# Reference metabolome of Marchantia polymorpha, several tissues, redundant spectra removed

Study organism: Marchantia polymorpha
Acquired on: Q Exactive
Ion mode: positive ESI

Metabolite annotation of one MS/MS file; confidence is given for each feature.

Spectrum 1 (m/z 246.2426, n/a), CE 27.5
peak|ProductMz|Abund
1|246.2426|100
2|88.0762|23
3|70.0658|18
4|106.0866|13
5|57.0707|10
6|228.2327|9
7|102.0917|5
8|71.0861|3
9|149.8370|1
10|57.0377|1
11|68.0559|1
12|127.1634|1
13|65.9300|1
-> Ion formula C14H32NO2+; adduct and structure open.
Assigned peaks: 57.0707 = C4H9+ (loss of C10H23NO2) | 71.0861 = C5H11+ (loss of C9H21NO2) | 228.2327 = C14H30NO+ (loss of H2O) | 246.2426 = precursor

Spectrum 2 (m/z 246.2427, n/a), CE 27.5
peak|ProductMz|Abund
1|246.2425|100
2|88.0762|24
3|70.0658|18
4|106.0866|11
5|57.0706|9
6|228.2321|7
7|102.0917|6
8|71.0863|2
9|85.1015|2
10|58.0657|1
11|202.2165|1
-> Ion formula C14H32NO2+; adduct and structure open.
Assigned peaks: 57.0706 = C4H9+ (loss of C10H23NO2) | 71.0863 = C5H11+ (loss of C9H21NO2) | 85.1015 = C6H13+ (loss of C8H19NO2) | 228.2321 = C14H30NO+ (loss of H2O) | 246.2425 = precursor

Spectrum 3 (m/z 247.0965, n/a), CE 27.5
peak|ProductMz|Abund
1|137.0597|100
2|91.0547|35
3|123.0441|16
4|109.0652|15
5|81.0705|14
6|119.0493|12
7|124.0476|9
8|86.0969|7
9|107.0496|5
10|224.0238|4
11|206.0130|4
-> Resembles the [M+H]+ spectrum of 4-Methoxy-3-[(4-methoxyphenoxy)methyl]benzaldehyde (COc1ccc(OCc2cc(C=O)ccc2OC)cc1, m/z 273.1121); the precursor differs by -C2H2. So [M+H]+ of C14H14O4. The scaffold is a hypothesis.
Assigned peaks: 81.0705 = C6H9+ (loss of C8H6O4) | 91.0547 = C7H7+ (loss of C7H8O4) | 107.0496 = C7H7O+ (loss of C7H8O3) | 109.0652 = C7H9O+ (loss of C7H6O3) | 119.0493 = C8H7O+ (loss of C6H8O3) | 123.0441 = C7H7O2+ (loss of C7H8O2) | 137.0597 = C8H9O2+ (loss of C6H6O2)

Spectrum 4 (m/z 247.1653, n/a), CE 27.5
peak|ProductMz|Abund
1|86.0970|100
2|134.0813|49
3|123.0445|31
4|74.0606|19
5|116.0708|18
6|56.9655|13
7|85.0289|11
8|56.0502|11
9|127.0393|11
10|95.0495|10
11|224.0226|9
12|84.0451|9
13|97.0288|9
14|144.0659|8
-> Likely formula C11H22N2O4 ([M+H]+, ion C11H23N2O4+). Likely class: Carboxylic acids and derivatives.
Ranked candidates for C11H22N2O4 [M+H]+: COC(=O)C(NC(=O)C(N)CC(C)C)C(C)O (in silico): 13% | other: 87%
Assigned peaks: 56.0502 = C3H6N+ (loss of C8H17NO4) | 74.0606 = C3H8NO+ (loss of C8H15NO3) | 84.0451 = C4H6NO+ (loss of C7H17NO3) | 85.0289 = C4H5O2+ (loss of C7H18N2O2) | 86.0970 = C5H12N+ (loss of C6H11NO4) | 95.0495 = C6H7O+ (loss of C5H16N2O3) | 97.0288 = C5H5O2+ (loss of C6H18N2O2) | 116.0708 = C5H10NO2+ (loss of C6H13NO2) | 123.0445 = C7H7O2+ (loss of C4H16N2O2) | 127.0393 = C6H7O3+ (loss of C5H16N2O) | 134.0813 = C5H12NO3+ (loss of C6H11NO) | 144.0659 = C6H10NO3+ (loss of C5H13NO)

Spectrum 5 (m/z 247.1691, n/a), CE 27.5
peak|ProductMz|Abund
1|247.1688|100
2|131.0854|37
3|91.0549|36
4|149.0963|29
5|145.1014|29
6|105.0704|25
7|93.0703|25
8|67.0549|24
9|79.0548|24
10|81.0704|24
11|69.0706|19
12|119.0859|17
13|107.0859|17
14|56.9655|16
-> Ion formula C16H23O2+; adduct and structure open.
Assigned peaks: 67.0549 = C5H7+ (loss of C11H16O2) | 69.0706 = C5H9+ (loss of C11H14O2) | 79.0548 = C6H7+ (loss of C10H16O2) | 81.0704 = C6H9+ (loss of C10H14O2) | 91.0549 = C7H7+ (loss of C9H16O2) | 93.0703 = C7H9+ (loss of C9H14O2) | 105.0704 = C8H9+ (loss of C8H14O2) | 107.0859 = C8H11+ (loss of C8H12O2) | 119.0859 = C9H11+ (loss of C7H12O2) | 131.0854 = C10H11+ (loss of C6H12O2) | 145.1014 = C11H13+ (loss of C5H10O2) | 149.0963 = C10H13O+ (loss of C6H10O) | 247.1688 = precursor

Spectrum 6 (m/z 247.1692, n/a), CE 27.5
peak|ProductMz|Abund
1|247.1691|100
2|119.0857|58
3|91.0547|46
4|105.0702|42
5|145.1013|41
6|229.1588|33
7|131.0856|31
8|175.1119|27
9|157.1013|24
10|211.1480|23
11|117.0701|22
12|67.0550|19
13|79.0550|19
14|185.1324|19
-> Ion formula C16H23O2+; adduct and structure open.
Assigned peaks: 67.0550 = C5H7+ (loss of C11H16O2) | 79.0550 = C6H7+ (loss of C10H16O2) | 91.0547 = C7H7+ (loss of C9H16O2) | 105.0702 = C8H9+ (loss of C8H14O2) | 117.0701 = C9H9+ (loss of C7H14O2) | 119.0857 = C9H11+ (loss of C7H12O2) | 131.0856 = C10H11+ (loss of C6H12O2) | 145.1013 = C11H13+ (loss of C5H10O2) | 157.1013 = C12H13+ (loss of C4H10O2) | 175.1119 = C12H15O+ (loss of C4H8O) | 185.1324 = C14H17+ (loss of C2H6O2) | 211.1480 = C16H19+ (loss of 2 H2O) | 229.1588 = C16H21O+ (loss of H2O) | 247.1691 = precursor

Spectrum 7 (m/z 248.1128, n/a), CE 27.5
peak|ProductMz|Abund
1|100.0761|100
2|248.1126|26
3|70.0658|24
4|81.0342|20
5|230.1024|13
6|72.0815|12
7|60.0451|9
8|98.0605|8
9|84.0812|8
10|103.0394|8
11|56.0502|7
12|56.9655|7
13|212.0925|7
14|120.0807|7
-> Likely formula C10H17NO6 ([M+H]+, ion C10H18NO6+).
Ranked candidates for C10H17NO6 [M+H]+: Linamarin, CC(C)(C#N)OC1OC(CO)C(O)C(O)C1O: 46% | C=C(C)C(=O)C1(O)OC(CO)C(O)C(O)C1N: 5% | other: 49%
Assigned peaks: 56.0502 = C3H6N+ (loss of C7H12O6) | 60.0451 = C2H6NO+ (loss of C8H12O5) | 70.0658 = C4H8N+ (loss of C6H10O6) | 72.0815 = C4H10N+ (loss of C6H8O6) | 81.0342 = C5H5O+ (loss of C5H13NO5) | 84.0812 = C5H10N+ (loss of C5H8O6) | 98.0605 = C5H8NO+ (loss of C5H10O5) | 100.0761 = C5H10NO+ (loss of C5H8O5) | 103.0394 = C4H7O3+ (loss of C6H11NO3) | 120.0807 = C8H10N+ (loss of C2H8O6) | 212.0925 = C10H14NO4+ (loss of 2 H2O) | 230.1024 = C10H16NO5+ (loss of H2O) | 248.1126 = precursor

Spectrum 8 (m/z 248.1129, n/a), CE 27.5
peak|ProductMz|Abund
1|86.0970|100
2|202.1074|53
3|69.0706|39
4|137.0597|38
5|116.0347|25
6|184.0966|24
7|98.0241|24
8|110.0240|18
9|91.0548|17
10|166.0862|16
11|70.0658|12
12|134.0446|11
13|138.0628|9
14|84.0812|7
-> Likely formula C10H17NO6 ([M+H]+, ion C10H18NO6+). Likely class: Carboxylic acids and derivatives.
Ranked candidates for C10H17NO6 [M+H]+: CCC(C)C(NC(=O)C(O)CC(=O)O)C(=O)O (in silico): 16% | CCC(C)C(NC(=O)CC(O)C(=O)O)C(=O)O: 5% | other: 79%
Assigned peaks: 69.0706 = C5H9+ (loss of C5H9NO6) | 70.0658 = C4H8N+ (loss of C6H10O6) | 84.0812 = C5H10N+ (loss of C5H8O6) | 86.0970 = C5H12N+ (loss of C5H6O6) | 91.0548 = C7H7+ (loss of C3H11NO6) | 98.0241 = C4H4NO2+ (loss of C6H14O4) | 110.0240 = C5H4NO2+ (loss of C5H14O4) | 116.0347 = C4H6NO3+ (loss of C6H12O3) | 134.0446 = C4H8NO4+ (loss of C6H10O2) | 137.0597 = C8H9O2+ (loss of C2H9NO4) | 166.0862 = C9H12NO2+ (loss of CH6O4) | 184.0966 = C9H14NO3+ (loss of CH2O2 + H2O) | 202.1074 = C9H16NO4+ (loss of CH2O2)

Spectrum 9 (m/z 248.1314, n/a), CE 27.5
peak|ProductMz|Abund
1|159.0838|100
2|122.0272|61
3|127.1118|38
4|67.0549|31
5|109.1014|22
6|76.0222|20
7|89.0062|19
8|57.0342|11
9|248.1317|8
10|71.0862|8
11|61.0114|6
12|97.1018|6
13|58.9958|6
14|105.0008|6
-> Likely formula C11H21NO3S ([M+H]+, ion C11H22NO3S+). Likely class: Carboxylic acids and derivatives.
Ranked candidates for C11H21NO3S [M+H]+: CCCCCC(=O)CCSCC(N)C(=O)O (in silico): 16% | other: 84%
Assigned peaks: 57.0342 = C3H5O+ (loss of C8H17NO2S) | 58.9958 = C2H3S+ (loss of C9H19NO3) | 61.0114 = C2H5S+ (loss of C9H17NO3) | 67.0549 = C5H7+ (loss of C6H15NO3S) | 71.0862 = C5H11+ (loss of C6H11NO3S) | 76.0222 = C2H6NS+ (loss of C9H16O3) | 89.0062 = C3H5OS+ (loss of C8H17NO2) | 97.1018 = C7H13+ (loss of C4H9NO3S) | 105.0008 = C3H5O2S+ (loss of C8H17NO) | 109.1014 = C8H13+ (loss of C3H9NO3S) | 122.0272 = C3H8NO2S+ (loss of C8H14O) | 127.1118 = C8H15O+ (loss of C3H7NO2S) | 159.0838 = C8H15OS+ (loss of C3H7NO2) | 248.1317 = precursor

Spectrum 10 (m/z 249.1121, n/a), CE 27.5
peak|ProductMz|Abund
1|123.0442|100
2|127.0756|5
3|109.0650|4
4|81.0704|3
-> Likely formula C14H16O4 ([M+H]+, ion C14H17O4+).
Ranked candidates for C14H16O4 [M+H]+: O=C1C=C(CCc2ccc(O)c(O)c2)CC(O)C1 (in silico): 9% | 2-[3-(2,5-dihydroxyphenyl)propanoyl]cyclopentan-1-one, O=C1CCCC1C(=O)CCc1cc(O)ccc1O: 6% | other: 85%
Assigned peaks: 123.0442 = C7H7O2+ (loss of C7H10O2) | 127.0756 = C7H11O2+ (loss of C7H6O2)

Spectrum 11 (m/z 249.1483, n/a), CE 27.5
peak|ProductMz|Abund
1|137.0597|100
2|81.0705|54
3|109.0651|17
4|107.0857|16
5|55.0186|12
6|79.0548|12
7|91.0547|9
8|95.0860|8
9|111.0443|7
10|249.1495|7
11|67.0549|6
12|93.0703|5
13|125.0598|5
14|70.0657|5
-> Ion formula C15H21O3+; adduct and structure open.
Assigned peaks: 55.0186 = C3H3O+ (loss of C12H18O2) | 67.0549 = C5H7+ (loss of C10H14O3) | 79.0548 = C6H7+ (loss of C9H14O3) | 81.0705 = C6H9+ (loss of C9H12O3) | 91.0547 = C7H7+ (loss of C8H14O3) | 93.0703 = C7H9+ (loss of C8H12O3) | 95.0860 = C7H11+ (loss of C8H10O3) | 107.0857 = C8H11+ (loss of C7H10O3) | 109.0651 = C7H9O+ (loss of C8H12O2) | 111.0443 = C6H7O2+ (loss of C9H14O) | 125.0598 = C7H9O2+ (loss of C8H12O) | 137.0597 = C8H9O2+ (loss of C7H12O) | 249.1495 = precursor

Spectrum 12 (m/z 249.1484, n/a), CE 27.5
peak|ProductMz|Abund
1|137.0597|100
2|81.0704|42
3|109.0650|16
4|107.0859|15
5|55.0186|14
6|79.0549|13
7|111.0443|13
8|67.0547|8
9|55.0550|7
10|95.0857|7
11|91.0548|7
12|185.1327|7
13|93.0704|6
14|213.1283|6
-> Ion formula C15H21O3+; adduct and structure open.
Assigned peaks: 55.0186 = C3H3O+ (loss of C12H18O2) | 55.0550 = C4H7+ (loss of C11H14O3) | 67.0547 = C5H7+ (loss of C10H14O3) | 79.0549 = C6H7+ (loss of C9H14O3) | 81.0704 = C6H9+ (loss of C9H12O3) | 91.0548 = C7H7+ (loss of C8H14O3) | 93.0704 = C7H9+ (loss of C8H12O3) | 95.0857 = C7H11+ (loss of C8H10O3) | 107.0859 = C8H11+ (loss of C7H10O3) | 109.0650 = C7H9O+ (loss of C8H12O2) | 111.0443 = C6H7O2+ (loss of C9H14O) | 137.0597 = C8H9O2+ (loss of C7H12O) | 185.1327 = C14H17+ (loss of CH2O2 + H2O) | 213.1283 = C15H17O+ (loss of 2 H2O)

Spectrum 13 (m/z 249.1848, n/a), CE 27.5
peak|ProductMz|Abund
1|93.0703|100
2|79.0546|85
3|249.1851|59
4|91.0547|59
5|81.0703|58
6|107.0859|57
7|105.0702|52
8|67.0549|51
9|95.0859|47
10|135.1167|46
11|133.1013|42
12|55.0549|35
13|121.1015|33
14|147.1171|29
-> Ion formula C16H25O2+; adduct and structure open.
Assigned peaks: 55.0549 = C4H7+ (loss of C12H18O2) | 67.0549 = C5H7+ (loss of C11H18O2) | 79.0546 = C6H7+ (loss of C10H18O2) | 81.0703 = C6H9+ (loss of C10H16O2) | 91.0547 = C7H7+ (loss of C9H18O2) | 93.0703 = C7H9+ (loss of C9H16O2) | 95.0859 = C7H11+ (loss of C9H14O2) | 105.0702 = C8H9+ (loss of C8H16O2) | 107.0859 = C8H11+ (loss of C8H14O2) | 121.1015 = C9H13+ (loss of C7H12O2) | 133.1013 = C10H13+ (loss of C6H12O2) | 135.1167 = C10H15+ (loss of C6H10O2) | 147.1171 = C11H15+ (loss of C5H10O2) | 249.1851 = precursor

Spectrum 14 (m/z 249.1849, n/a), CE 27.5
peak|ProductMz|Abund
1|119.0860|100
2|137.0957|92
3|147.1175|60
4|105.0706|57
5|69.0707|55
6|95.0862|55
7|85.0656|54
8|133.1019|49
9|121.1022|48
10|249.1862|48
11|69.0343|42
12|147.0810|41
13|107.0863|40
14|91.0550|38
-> Ion formula C16H25O2+; adduct and structure open.
Assigned peaks: 69.0343 = C4H5O+ (loss of C12H20O) | 69.0707 = C5H9+ (loss of C11H16O2) | 85.0656 = C5H9O+ (loss of C11H16O) | 91.0550 = C7H7+ (loss of C9H18O2) | 95.0862 = C7H11+ (loss of C9H14O2) | 105.0706 = C8H9+ (loss of C8H16O2) | 107.0863 = C8H11+ (loss of C8H14O2) | 119.0860 = C9H11+ (loss of C7H14O2) | 121.1022 = C9H13+ (loss of C7H12O2) | 133.1019 = C10H13+ (loss of C6H12O2) | 137.0957 = C9H13O+ (loss of C7H12O) | 147.0810 = C10H11O+ (loss of C6H14O) | 147.1175 = C11H15+ (loss of C5H10O2) | 249.1862 = precursor

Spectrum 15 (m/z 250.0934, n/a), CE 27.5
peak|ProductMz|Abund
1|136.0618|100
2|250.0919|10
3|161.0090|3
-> Formula C10H11N5O3 ([M+H]+), rings plus double bonds: 8. No structure assigned.
Assigned peaks: 136.0618 = C5H6N5+ (loss of C5H6O3) | 250.0919 = precursor

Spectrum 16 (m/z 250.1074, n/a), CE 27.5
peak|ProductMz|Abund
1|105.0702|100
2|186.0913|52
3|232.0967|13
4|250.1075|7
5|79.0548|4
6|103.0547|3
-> Likely formula C13H15NO4 ([M+H]+, ion C13H16NO4+).
Assigned peaks: 105.0702 = C8H9+ (loss of C5H7NO4) | 186.0913 = C12H12NO+ (loss of CH2O2 + H2O) | 232.0967 = C13H14NO3+ (loss of H2O) | 250.1075 = precursor

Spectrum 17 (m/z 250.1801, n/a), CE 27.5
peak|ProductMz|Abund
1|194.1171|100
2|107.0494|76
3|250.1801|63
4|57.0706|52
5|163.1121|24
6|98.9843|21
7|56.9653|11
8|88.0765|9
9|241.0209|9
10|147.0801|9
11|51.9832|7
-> Likely formula C15H23NO2 ([M+H]+, ion C15H24NO2+). Likely class: Benzene and substituted derivatives.
Assigned peaks: 57.0706 = C4H9+ (loss of C11H15NO2) | 88.0765 = C4H10NO+ (loss of C11H14O) | 107.0494 = C7H7O+ (loss of C8H17NO) | 147.0801 = C10H11O+ (loss of C5H13NO) | 163.1121 = C11H15O+ (loss of C4H9NO) | 194.1171 = C11H16NO2+ (loss of C4H8) | 250.1801 = precursor

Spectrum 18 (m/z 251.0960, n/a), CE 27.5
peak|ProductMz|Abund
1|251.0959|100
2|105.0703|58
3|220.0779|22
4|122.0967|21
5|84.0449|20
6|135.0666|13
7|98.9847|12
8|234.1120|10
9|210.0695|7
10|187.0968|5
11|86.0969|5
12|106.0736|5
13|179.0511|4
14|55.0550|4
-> Level 4: C11H14N4OS | [M+H]+.
Assigned peaks: 55.0550 = C4H7+ (loss of C7H8N4OS) | 84.0449 = C4H6NO+ (loss of C7H9N3S) | 86.0969 = C5H12N+ (loss of C6H3N3OS) | 105.0703 = C8H9+ (loss of C3H6N4OS) | 122.0967 = C8H12N+ (loss of C3H3N3OS) | 135.0666 = C6H7N4+ (loss of C5H8OS) | 210.0695 = C9H12N3OS+ (loss of C2H3N) | 220.0779 = C10H12N4S+• | 251.0959 = precursor

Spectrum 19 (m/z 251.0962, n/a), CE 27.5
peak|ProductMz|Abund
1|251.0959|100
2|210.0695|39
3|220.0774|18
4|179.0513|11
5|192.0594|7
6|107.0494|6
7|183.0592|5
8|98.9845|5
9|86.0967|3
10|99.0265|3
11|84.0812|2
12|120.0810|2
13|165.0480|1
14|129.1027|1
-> Ion formula C11H15N4OS+; adduct and structure open.
Assigned peaks: 84.0812 = C5H10N+ (loss of C6H5N3OS) | 86.0967 = C5H12N+ (loss of C6H3N3OS) | 99.0265 = C5H7S+ (loss of C6H8N4O) | 107.0494 = C7H7O+ (loss of C4H8N4S) | 120.0810 = C8H10N+ (loss of C3H5N3OS) | 179.0513 = C8H9N3S+• | 183.0592 = C8H11N2OS+ (loss of C3H4N2) | 192.0594 = C9H10N3S+ (loss of C2H5NO) | 210.0695 = C9H12N3OS+ (loss of C2H3N) | 220.0774 = C10H12N4S+• | 251.0959 = precursor

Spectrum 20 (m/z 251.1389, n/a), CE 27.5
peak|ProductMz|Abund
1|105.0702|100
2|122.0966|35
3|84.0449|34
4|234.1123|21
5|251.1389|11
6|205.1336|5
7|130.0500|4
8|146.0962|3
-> Likely formula C13H18N2O3 ([M+H]+, ion C13H19N2O3+). Likely class: Carboxylic acids and derivatives.
Ranked candidates for C13H18N2O3 [M+H]+: 2-amino-5-oxo-5-(2-phenylethylamino)pentanoic acid, NC(CCC(=O)NCCc1ccccc1)C(=O)O (in silico): 23% | other: 77%
Assigned peaks: 84.0449 = C4H6NO+ (loss of C9H13NO2) | 105.0702 = C8H9+ (loss of C5H10N2O3) | 122.0966 = C8H12N+ (loss of C5H7NO3) | 130.0500 = C5H8NO3+ (loss of C8H11N) | 205.1336 = C12H17N2O+ (loss of CH2O2) | 234.1123 = C13H16NO3+ (loss of NH3) | 251.1389 = precursor

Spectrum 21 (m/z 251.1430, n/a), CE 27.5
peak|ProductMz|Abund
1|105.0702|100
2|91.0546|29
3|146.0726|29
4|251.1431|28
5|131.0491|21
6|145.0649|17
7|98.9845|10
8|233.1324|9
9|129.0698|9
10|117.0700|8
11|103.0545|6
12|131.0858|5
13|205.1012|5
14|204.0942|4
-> Likely formula C18H18O ([M+H]+, ion C18H19O+).
Assigned peaks: 91.0546 = C7H7+ (loss of C11H12O) | 103.0545 = C8H7+ (loss of C10H12O) | 105.0702 = C8H9+ (loss of C10H10O) | 117.0700 = C9H9+ (loss of C9H10O) | 129.0698 = C10H9+ (loss of C8H10O) | 131.0491 = C9H7O+ (loss of C9H12) | 131.0858 = C10H11+ (loss of C8H8O) | 145.0649 = C10H9O+ (loss of C8H10) | 146.0726 = C10H10O+• | 205.1012 = C16H13+ (loss of C2H6O) | 233.1324 = C18H17+ (loss of H2O) | 251.1431 = precursor

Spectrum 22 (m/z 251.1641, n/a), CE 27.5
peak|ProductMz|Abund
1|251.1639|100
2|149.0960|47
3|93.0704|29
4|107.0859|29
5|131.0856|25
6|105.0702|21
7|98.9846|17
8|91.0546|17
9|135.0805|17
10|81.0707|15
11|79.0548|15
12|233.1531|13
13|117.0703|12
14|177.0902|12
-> Ion formula C15H23O3+; adduct and structure open.
Assigned peaks: 79.0548 = C6H7+ (loss of C9H16O3) | 81.0707 = C6H9+ (loss of C9H14O3) | 91.0546 = C7H7+ (loss of C8H16O3) | 93.0704 = C7H9+ (loss of C8H14O3) | 105.0702 = C8H9+ (loss of C7H14O3) | 107.0859 = C8H11+ (loss of C7H12O3) | 117.0703 = C9H9+ (loss of C6H14O3) | 131.0856 = C10H11+ (loss of C5H12O3) | 135.0805 = C9H11O+ (loss of C6H12O2) | 149.0960 = C10H13O+ (loss of C5H10O2) | 251.1639 = precursor

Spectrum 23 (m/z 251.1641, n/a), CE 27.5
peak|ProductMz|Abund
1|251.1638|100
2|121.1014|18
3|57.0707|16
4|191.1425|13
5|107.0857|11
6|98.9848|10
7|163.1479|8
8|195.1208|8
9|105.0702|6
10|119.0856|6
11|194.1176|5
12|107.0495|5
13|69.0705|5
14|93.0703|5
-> Ion formula C15H23O3+; adduct and structure open.
Assigned peaks: 57.0707 = C4H9+ (loss of C11H14O3) | 69.0705 = C5H9+ (loss of C10H14O3) | 93.0703 = C7H9+ (loss of C8H14O3) | 105.0702 = C8H9+ (loss of C7H14O3) | 107.0495 = C7H7O+ (loss of C8H16O2) | 107.0857 = C8H11+ (loss of C7H12O3) | 119.0856 = C9H11+ (loss of C6H12O3) | 121.1014 = C9H13+ (loss of C6H10O3) | 163.1479 = C12H19+ (loss of C3H4O3) | 251.1638 = precursor

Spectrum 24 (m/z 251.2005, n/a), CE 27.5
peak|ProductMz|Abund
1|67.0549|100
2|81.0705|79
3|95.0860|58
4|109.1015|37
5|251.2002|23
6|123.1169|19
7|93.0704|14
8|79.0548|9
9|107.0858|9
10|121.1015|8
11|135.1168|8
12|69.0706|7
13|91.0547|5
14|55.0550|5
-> Ion formula C16H27O2+; adduct and structure open. Likely class: Fatty Acyls.
Assigned peaks: 55.0550 = C4H7+ (loss of C12H20O2) | 67.0549 = C5H7+ (loss of C11H20O2) | 69.0706 = C5H9+ (loss of C11H18O2) | 79.0548 = C6H7+ (loss of C10H20O2) | 81.0705 = C6H9+ (loss of C10H18O2) | 91.0547 = C7H7+ (loss of C9H20O2) | 93.0704 = C7H9+ (loss of C9H18O2) | 95.0860 = C7H11+ (loss of C9H16O2) | 107.0858 = C8H11+ (loss of C8H16O2) | 109.1015 = C8H13+ (loss of C8H14O2) | 121.1015 = C9H13+ (loss of C7H14O2) | 123.1169 = C9H15+ (loss of C7H12O2) | 135.1168 = C10H15+ (loss of C6H12O2) | 251.2002 = precursor

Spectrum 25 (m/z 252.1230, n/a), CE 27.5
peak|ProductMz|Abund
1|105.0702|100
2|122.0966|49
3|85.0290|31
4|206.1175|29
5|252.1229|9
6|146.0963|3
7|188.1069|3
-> Likely formula C13H17NO4 ([M+H]+, ion C13H18NO4+).
Ranked candidates for C13H17NO4 [M+H]+: O=C(CCC(O)C(=O)O)NCCc1ccccc1 (in silico): 15% | other: 85%
Assigned peaks: 85.0290 = C4H5O2+ (loss of C9H13NO2) | 105.0702 = C8H9+ (loss of C5H9NO4) | 122.0966 = C8H12N+ (loss of C5H6O4) | 206.1175 = C12H16NO2+ (loss of CH2O2) | 252.1229 = precursor

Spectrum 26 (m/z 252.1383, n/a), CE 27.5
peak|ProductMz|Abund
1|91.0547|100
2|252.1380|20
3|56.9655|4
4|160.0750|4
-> Ion formula C17H18NO+; adduct and structure open.
Assigned peaks: 91.0547 = C7H7+ (loss of C10H11NO) | 252.1380 = precursor

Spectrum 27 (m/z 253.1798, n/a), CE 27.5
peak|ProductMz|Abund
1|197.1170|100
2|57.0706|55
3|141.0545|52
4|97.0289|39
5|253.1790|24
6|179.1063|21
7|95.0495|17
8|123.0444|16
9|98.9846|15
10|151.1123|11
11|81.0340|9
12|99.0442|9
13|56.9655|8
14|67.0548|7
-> Likely formula C15H24O3 ([M+H]+, ion C15H25O3+).
Ranked candidates for C15H24O3 [M+H]+: 5,7-ditert-butyl-8-oxabicyclo[3.2.1]octane-3,6-dione, CC(C)(C)C1C(=O)C2(C(C)(C)C)CC(=O)CC1O2: 9% | CC(C)(C)CC(=O)C=CC=CC(=O)OC(C)(C)C (in silico): 4% | other: 87%
Assigned peaks: 57.0706 = C4H9+ (loss of C11H16O3) | 67.0548 = C5H7+ (loss of C10H18O3) | 81.0340 = C5H5O+ (loss of C10H20O2) | 95.0495 = C6H7O+ (loss of C9H18O2) | 97.0289 = C5H5O2+ (loss of C10H20O) | 99.0442 = C5H7O2+ (loss of C10H18O) | 123.0444 = C7H7O2+ (loss of C8H18O) | 141.0545 = C7H9O3+ (loss of C8H16) | 151.1123 = C10H15O+ (loss of C5H10O2) | 179.1063 = C11H15O2+ (loss of C4H10O) | 197.1170 = C11H17O3+ (loss of C4H8) | 253.1790 = precursor

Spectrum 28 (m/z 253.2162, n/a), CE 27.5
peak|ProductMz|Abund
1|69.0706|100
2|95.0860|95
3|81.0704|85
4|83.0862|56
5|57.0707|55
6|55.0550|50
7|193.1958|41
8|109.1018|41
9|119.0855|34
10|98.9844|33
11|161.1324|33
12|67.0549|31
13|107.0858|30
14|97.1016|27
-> Ion formula C16H29O2+; adduct and structure open. Likely class: Fatty Acyls.
Assigned peaks: 55.0550 = C4H7+ (loss of C12H22O2) | 57.0707 = C4H9+ (loss of C12H20O2) | 67.0549 = C5H7+ (loss of C11H22O2) | 69.0706 = C5H9+ (loss of C11H20O2) | 81.0704 = C6H9+ (loss of C10H20O2) | 83.0862 = C6H11+ (loss of C10H18O2) | 95.0860 = C7H11+ (loss of C9H18O2) | 97.1016 = C7H13+ (loss of C9H16O2) | 107.0858 = C8H11+ (loss of C8H18O2) | 109.1018 = C8H13+ (loss of C8H16O2) | 119.0855 = C9H11+ (loss of C7H18O2) | 193.1958 = C14H25+ (loss of C2H4O2)

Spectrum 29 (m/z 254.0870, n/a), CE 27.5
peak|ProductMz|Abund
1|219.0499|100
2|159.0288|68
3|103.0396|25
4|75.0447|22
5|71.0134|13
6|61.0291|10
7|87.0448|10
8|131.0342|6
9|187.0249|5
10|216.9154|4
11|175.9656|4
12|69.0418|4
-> Likely formula C8H12O8 ([M+NH4]+, ion C8H16NO8+).
Ranked candidates for C8H12O8 [M+NH4]+: COC(=O)C(O)C(O)(C(=O)OC)C(=O)OC (in silico): 13% | COC(=O)C(O)C(O)(CC(=O)O)C(=O)OC: 9% | other: 78%
Assigned peaks: 61.0291 = C2H5O2+ (loss of C6H11NO6) | 71.0134 = C3H3O2+ (loss of C5H13NO6) | 75.0447 = C3H7O2+ (loss of C5H9NO6) | 87.0448 = C4H7O2+ (loss of C4H9NO6) | 103.0396 = C4H7O3+ (loss of C4H9NO5) | 131.0342 = C5H7O4+ (loss of C3H9NO4) | 159.0288 = C6H7O5+ (loss of C2H9NO3) | 187.0249 = C7H7O6+ (loss of CH9NO2) | 219.0499 = C8H11O7+ (loss of H2O + NH3)

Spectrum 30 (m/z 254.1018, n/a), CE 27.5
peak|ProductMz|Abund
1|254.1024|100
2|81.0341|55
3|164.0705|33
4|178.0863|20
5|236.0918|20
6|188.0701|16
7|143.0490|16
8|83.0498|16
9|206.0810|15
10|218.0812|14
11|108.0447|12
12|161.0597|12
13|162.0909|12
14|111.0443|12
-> Ion formula C12H16NO5+; adduct and structure open.
Ranked candidates for C12H15NO5 [M+H]+: O=Cc1ccc2n1CC1(CC(O)C(CO)O1)OC2: 27% | O=Cc1ccc2n1CC1(CC(O)C(O)CO1)OC2: 15% | O=Cc1ccc2n1CC1(CC2)OC(O)C(CO)O1: 5% | other: 53%
Assigned peaks: 81.0341 = C5H5O+ (loss of C7H11NO4) | 83.0498 = C5H7O+ (loss of C7H9NO4) | 108.0447 = C6H6NO+ (loss of C6H10O4) | 111.0443 = C6H7O2+ (loss of C6H9NO3) | 143.0490 = C10H7O+ (loss of C2H9NO4) | 161.0597 = C10H9O2+ (loss of C2H7NO3) | 162.0909 = C10H12NO+ (loss of C2H4O4) | 164.0705 = C9H10NO2+ (loss of C3H6O3) | 178.0863 = C10H12NO2+ (loss of C2H4O3) | 206.0810 = C11H12NO3+ (loss of CH4O2) | 218.0812 = C12H12NO3+ (loss of 2 H2O) | 236.0918 = C12H14NO4+ (loss of H2O) | 254.1024 = precursor
